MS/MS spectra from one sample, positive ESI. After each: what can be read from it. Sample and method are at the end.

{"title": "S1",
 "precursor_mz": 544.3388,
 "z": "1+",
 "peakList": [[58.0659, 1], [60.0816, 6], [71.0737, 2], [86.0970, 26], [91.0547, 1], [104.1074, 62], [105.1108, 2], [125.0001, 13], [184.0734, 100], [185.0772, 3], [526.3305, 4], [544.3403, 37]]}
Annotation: [M+H]+ of LPC 20:4, C28H50NO7P (rule-based lipid annotation). Observed at 77 s.
Peaks:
  544.3403 = C28H51NO7P+ precursor
  526.3305 = C28H49NO6P+
  125.0001 = C2H6O4P+
  104.1074 = C5H14NO+
  86.0970 = C5H12N+
  60.0816 = C3H10N+

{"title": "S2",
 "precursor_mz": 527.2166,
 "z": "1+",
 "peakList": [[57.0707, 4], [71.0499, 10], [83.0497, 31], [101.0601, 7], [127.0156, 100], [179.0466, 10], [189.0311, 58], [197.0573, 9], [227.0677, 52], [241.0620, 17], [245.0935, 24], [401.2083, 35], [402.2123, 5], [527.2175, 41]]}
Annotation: Likely formula C22H40O10P2 ([M+H]+, ion C22H41O10P2+). Observed at 53 s.
Peaks:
  527.2175 = C22H41O10P2+ precursor
  401.2083 = C20H34O6P+
  245.0935 = C11H18O4P+
  241.0620 = C11H14O4P+
  227.0677 = C7H16O6P+
  197.0573 = C6H14O5P+
  189.0311 = C7H10O4P+
  179.0466 = C6H12O4P+
  127.0156 = C2H8O4P+
  101.0601 = C5H9O2+
  83.0497 = C5H7O+
  71.0499 = C4H7O+
  57.0707 = C4H9+
Chance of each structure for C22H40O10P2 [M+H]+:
  COP(=O)(OC)OCC(CO)(CO)COP(=O)(OC)Oc1ccc(C(C)(C)C)cc1C(C)(C)C (in silico), p=0.13
  COP(=O)(OC)OCC(CO)(CO)COP(=O)(OC)Oc1c(C(C)(C)C)cccc1C(C)(C)C (in silico), p=0.04
  other, p=0.83

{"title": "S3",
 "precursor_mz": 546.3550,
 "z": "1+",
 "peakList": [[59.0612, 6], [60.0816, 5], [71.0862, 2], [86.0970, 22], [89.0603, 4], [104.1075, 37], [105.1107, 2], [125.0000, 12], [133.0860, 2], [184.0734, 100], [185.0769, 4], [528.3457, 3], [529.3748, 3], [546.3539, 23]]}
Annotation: LPC 20:3, C28H52NO7P, [M+H]+; lysophosphatidylcholine by its class-specific fragments. Double-bond position and branching are not determined. Observed at 81 s.
Peaks:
  546.3539 = C28H53NO7P+ precursor
  125.0000 = C2H6O4P+
  104.1075 = C5H14NO+
  86.0970 = C5H12N+
  60.0816 = C3H10N+

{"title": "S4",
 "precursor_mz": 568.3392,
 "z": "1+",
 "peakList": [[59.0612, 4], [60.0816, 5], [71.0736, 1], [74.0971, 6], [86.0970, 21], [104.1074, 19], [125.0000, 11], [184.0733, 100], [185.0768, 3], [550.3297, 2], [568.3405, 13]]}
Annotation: [M+H]+ of LPC 22:6, C30H50NO7P (rule-based lipid annotation). The chain is known only by its carbons and double bonds. Observed at 66 s.
Peaks:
  568.3405 = C30H51NO7P+ precursor
  125.0000 = C2H6O4P+
  104.1074 = C5H14NO+
  86.0970 = C5H12N+
  74.0971 = C4H12N+
  60.0816 = C3H10N+

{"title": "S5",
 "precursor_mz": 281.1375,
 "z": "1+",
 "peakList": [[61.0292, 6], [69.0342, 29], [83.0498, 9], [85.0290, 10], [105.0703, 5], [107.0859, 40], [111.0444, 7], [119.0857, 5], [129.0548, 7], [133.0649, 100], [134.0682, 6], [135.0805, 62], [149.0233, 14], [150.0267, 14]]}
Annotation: Ion formula C15H21O5+; adduct and structure open. Observed at 55 s.
Peaks:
  149.0233 = C8H5O3+
  135.0805 = C9H11O+
  133.0649 = C9H9O+
  129.0548 = C6H9O3+
  119.0857 = C9H11+
  111.0444 = C6H7O2+
  107.0859 = C8H11+
  105.0703 = C8H9+
  85.0290 = C4H5O2+
  83.0498 = C5H7O+
  69.0342 = C4H5O+
  61.0292 = C2H5O2+

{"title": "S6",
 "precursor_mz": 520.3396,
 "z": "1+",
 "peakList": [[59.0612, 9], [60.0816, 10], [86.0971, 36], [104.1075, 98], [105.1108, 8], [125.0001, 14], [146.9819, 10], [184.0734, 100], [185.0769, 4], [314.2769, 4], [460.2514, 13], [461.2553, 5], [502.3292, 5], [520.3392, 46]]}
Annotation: Likely formula C26H50NO7P ([M+H]+, ion C26H51NO7P+). Class: Glycerophospholipids. Observed at 87 s.
Peaks:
  520.3392 = C26H51NO7P+ precursor
  502.3292 = C26H49NO6P+
  125.0001 = C2H6O4P+
  104.1075 = C5H14NO+
  86.0971 = C5H12N+
  60.0816 = C3H10N+

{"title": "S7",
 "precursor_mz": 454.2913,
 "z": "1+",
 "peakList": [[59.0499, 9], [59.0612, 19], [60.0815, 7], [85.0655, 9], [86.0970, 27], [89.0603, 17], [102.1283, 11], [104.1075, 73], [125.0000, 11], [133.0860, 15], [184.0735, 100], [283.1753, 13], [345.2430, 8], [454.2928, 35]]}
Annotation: Level 3: LPC 13:0 | C21H44NO7P | [M+H]+. Branching and the place of the chain on the backbone are not determined. Observed at 81 s.
Peaks:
  454.2928 = C21H45NO7P+ precursor
  133.0860 = C6H13O3+
  125.0000 = C2H6O4P+
  104.1075 = C5H14NO+
  102.1283 = C6H16N+
  89.0603 = C4H9O2+
  86.0970 = C5H12N+
  85.0655 = C5H9O+
  60.0815 = C3H10N+
  59.0499 = C3H7O+

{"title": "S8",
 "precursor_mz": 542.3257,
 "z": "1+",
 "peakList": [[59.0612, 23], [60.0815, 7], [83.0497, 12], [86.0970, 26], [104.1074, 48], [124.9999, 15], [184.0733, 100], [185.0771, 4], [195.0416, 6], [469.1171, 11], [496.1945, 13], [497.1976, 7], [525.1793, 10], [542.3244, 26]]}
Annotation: [M+H]+ of LPC 20:5, C28H48NO7P (rule-based lipid annotation). Observed at 62 s.
Peaks:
  542.3244 = C28H49NO7P+ precursor
  195.0416 = C6H12O5P+
  124.9999 = C2H6O4P+
  104.1074 = C5H14NO+
  86.0970 = C5H12N+
  83.0497 = C5H7O+
  60.0815 = C3H10N+

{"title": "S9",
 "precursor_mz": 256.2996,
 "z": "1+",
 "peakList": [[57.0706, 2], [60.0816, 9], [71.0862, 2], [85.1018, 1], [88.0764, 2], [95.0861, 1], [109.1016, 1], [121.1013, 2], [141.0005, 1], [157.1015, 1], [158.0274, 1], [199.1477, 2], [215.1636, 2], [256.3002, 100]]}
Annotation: Ion formula C17H38N+; adduct and structure open. Class: Organonitrogen compounds. Observed at 67 s.
Peaks:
  256.3002 = C17H38N+ precursor
  85.1018 = C6H13+
  71.0862 = C5H11+
  60.0816 = C3H10N+
  57.0706 = C4H9+

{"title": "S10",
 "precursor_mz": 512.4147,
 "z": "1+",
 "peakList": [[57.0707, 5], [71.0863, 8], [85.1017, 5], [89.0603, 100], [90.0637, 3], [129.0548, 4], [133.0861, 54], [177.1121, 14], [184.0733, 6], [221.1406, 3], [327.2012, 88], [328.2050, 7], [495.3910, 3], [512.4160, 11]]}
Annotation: Likely formula C26H54O8 ([M+NH4]+, ion C26H58NO8+). Class: Organooxygen compounds. Observed at 88 s.
Peaks:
  512.4160 = C26H58NO8+ precursor
  327.2012 = C14H31O8+
  177.1121 = C8H17O4+
  133.0861 = C6H13O3+
  89.0603 = C4H9O2+
  85.1017 = C6H13+
  71.0863 = C5H11+
  57.0707 = C4H9+
Chance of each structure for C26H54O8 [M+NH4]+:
  Dodecylheptaglycol, CCCCCCCCCCCCOCCOCCOCCOCCOCCOCCOCCO, p=0.30
  CCCCCCCCCCC(C)OCCOCCOCCOCCOCCOCCOCCO (in silico), p=0.05
  other, p=0.65

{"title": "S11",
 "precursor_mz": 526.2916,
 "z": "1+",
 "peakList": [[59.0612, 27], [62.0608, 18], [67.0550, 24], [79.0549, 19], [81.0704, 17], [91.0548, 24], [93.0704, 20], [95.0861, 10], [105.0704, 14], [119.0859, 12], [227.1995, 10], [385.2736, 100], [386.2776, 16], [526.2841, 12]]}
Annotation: lysophosphatidylethanolamine; LPE 22:6; C27H44NO7P; [M+H]+. Observed at 77 s.
Peaks:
  227.1995 = C14H27O2+
  119.0859 = C9H11+
  105.0704 = C8H9+
  95.0861 = C7H11+
  93.0704 = C7H9+
  91.0548 = C7H7+
  81.0704 = C6H9+
  79.0549 = C6H7+
  67.0550 = C5H7+
  62.0608 = C2H8NO+

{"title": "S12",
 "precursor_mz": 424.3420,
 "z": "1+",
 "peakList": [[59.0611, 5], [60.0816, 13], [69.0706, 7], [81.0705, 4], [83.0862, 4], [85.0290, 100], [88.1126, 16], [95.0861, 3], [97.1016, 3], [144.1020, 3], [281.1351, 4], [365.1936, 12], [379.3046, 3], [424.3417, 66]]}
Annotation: Ion formula C25H46NO4+; adduct and structure open. Class: Fatty Acyls. Observed at 74 s.
Peaks:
  424.3417 = C25H46NO4+ precursor
  88.1126 = C5H14N+
  85.0290 = C4H5O2+
  83.0862 = C6H11+
  69.0706 = C5H9+
  60.0816 = C3H10N+

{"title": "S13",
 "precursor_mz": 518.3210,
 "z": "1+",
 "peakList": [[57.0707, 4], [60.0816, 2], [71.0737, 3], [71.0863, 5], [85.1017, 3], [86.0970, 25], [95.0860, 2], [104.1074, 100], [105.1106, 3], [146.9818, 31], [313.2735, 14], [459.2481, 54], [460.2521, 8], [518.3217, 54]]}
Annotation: Lipid LPC 16:0 (C24H50NO7P, [M+Na]+), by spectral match. Branching and the place of the chain on the backbone are not determined. Observed at 88 s.
Peaks:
  518.3217 = C24H50NNaO7P+ precursor
  459.2481 = C21H41NaO7P+
  313.2735 = C19H37O3+
  146.9818 = C2H5NaO4P+
  104.1074 = C5H14NO+
  95.0860 = C7H11+
  86.0970 = C5H12N+
  85.1017 = C6H13+
  71.0863 = C5H11+
  60.0816 = C3H10N+
  57.0707 = C4H9+

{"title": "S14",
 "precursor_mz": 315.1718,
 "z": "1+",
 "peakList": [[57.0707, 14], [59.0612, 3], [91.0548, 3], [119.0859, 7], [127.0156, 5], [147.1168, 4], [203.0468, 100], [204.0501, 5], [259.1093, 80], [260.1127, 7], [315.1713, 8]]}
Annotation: Likely formula C16H27O4P ([M+H]+, ion C16H28O4P+). Observed at 71 s.
Peaks:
  315.1713 = C16H28O4P+ precursor
  259.1093 = C12H20O4P+
  203.0468 = C8H12O4P+
  147.1168 = C11H15+
  127.0156 = C2H8O4P+
  119.0859 = C9H11+
  57.0707 = C4H9+
Chance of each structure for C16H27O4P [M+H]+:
  COP(=O)(OC)Oc1ccc(C(C)(C)C)cc1C(C)(C)C (in silico), p=0.19
  other, p=0.81

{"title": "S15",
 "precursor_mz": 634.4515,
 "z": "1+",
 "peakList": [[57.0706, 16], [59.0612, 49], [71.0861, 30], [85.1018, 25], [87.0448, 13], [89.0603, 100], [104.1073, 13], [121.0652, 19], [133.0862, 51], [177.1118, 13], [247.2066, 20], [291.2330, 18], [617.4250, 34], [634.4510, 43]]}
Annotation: Nonoxynol-9, CCCCCCCCCc1ccc(OCCOCCOCCOCCOCCOCCOCCOCCOCCO)cc1 or a close isomer (C33H60O10, [M+NH4]+). Observed at 78 s.
Peaks:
  634.4510 = C33H64NO10+ precursor
  617.4250 = C33H61O10+
  291.2330 = C19H31O2+
  247.2066 = C17H27O+
  177.1118 = C8H17O4+
  133.0862 = C6H13O3+
  121.0652 = C8H9O+
  89.0603 = C4H9O2+
  87.0448 = C4H7O2+
  85.1018 = C6H13+
  71.0861 = C5H11+
  57.0706 = C4H9+
Chance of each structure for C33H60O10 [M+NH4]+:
  Nonoxynol-9, CCCCCCCCCc1ccc(OCCOCCOCCOCCOCCOCCOCCOCCOCCO)cc1, p=0.43
  CCC(C)CC(C)(CC)c1ccc(OCCOCCOCCOCCOCCOCCOCCOCCOCCO)cc1, p=0.10
  CCC(C)CCC(CC)c1ccc(OCCOCCOCCOCCOCCOCCOCCOCCOCCO)cc1, p=0.10
  CCCCCCC(C)(C)c1ccc(OCCOCCOCCOCCOCCOCCOCCOCCOCCO)cc1, p=0.07
  CCCCCC(C)(CC)c1ccc(OCCOCCOCCOCCOCCOCCOCCOCCOCCO)cc1, p=0.03
  other, p=0.27

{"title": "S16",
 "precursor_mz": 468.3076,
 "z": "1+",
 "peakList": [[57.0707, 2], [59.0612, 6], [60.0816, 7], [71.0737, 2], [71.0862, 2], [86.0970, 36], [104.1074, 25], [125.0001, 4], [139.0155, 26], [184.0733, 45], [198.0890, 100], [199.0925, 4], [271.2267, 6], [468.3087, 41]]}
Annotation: lysophosphatidylcholine; LPC 14:0; C22H46NO7P; [M+H]+. Branching and the place of the chain on the backbone are not determined. Observed at 61 s.
Peaks:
  468.3087 = C22H47NO7P+ precursor
  271.2267 = C16H31O3+
  198.0890 = C6H17NO4P+
  139.0155 = C3H8O4P+
  125.0001 = C2H6O4P+
  104.1074 = C5H14NO+
  86.0970 = C5H12N+
  60.0816 = C3H10N+

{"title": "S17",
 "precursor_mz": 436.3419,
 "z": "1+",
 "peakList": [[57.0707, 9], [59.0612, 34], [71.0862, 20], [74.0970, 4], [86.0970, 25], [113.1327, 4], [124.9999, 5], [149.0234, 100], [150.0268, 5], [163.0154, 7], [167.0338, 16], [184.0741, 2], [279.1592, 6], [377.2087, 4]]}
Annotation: Ion formula C26H46NO4+; adduct and structure open. Class: Benzene and substituted derivatives. Observed at 74 s.
Peaks:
  279.1592 = C16H23O4+
  167.0338 = C8H7O4+
  149.0234 = C8H5O3+
  71.0862 = C5H11+
  57.0707 = C4H9+

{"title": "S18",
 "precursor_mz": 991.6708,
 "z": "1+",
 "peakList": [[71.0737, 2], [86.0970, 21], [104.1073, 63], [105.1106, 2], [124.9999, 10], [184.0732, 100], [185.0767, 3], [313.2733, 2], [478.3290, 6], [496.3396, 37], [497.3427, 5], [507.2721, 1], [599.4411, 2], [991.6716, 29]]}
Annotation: Ion formula C48H101N2O14P2+; adduct and structure open. Observed at 89 s.
Peaks:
  991.6716 = C48H101N2O14P2+ precursor
  496.3396 = C24H51NO7P+
  478.3290 = C24H49NO6P+
  124.9999 = C2H6O4P+
  104.1073 = C5H14NO+
  86.0970 = C5H12N+

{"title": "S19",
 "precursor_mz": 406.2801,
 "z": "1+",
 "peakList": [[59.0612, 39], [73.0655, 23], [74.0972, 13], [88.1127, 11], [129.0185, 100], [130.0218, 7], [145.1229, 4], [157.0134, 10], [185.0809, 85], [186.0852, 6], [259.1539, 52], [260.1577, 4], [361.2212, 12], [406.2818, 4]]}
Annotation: Likely formula C20H36O7 ([M+NH4]+, ion C20H40NO7+). Class: Carboxylic acids and derivatives. Observed at 68 s.
Peaks:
  406.2818 = C20H40NO7+ precursor
  361.2212 = C18H33O7+
  259.1539 = C13H23O5+
  185.0809 = C9H13O4+
  157.0134 = C6H5O5+
  129.0185 = C5H5O4+
  73.0655 = C4H9O+
Chance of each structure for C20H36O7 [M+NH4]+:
  CCCCCCOC(=O)C(O)(CC(=O)OCCCC)CC(=O)OCCCC, p=0.22
  CCCCCCOC(=O)CC(O)(CC(=O)OCCCC)C(=O)OCCCC (in silico), p=0.13
  other, p=0.65

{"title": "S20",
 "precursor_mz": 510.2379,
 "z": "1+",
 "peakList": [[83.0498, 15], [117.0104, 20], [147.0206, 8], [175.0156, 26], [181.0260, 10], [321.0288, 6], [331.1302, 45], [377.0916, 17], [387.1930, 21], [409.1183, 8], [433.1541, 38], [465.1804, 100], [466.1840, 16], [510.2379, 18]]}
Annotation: No confident match or formula. Observed at 56 s.

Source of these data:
Species: Homo sapiens
Material: plasma
Extract: chloroform/methanol (2:1)
Data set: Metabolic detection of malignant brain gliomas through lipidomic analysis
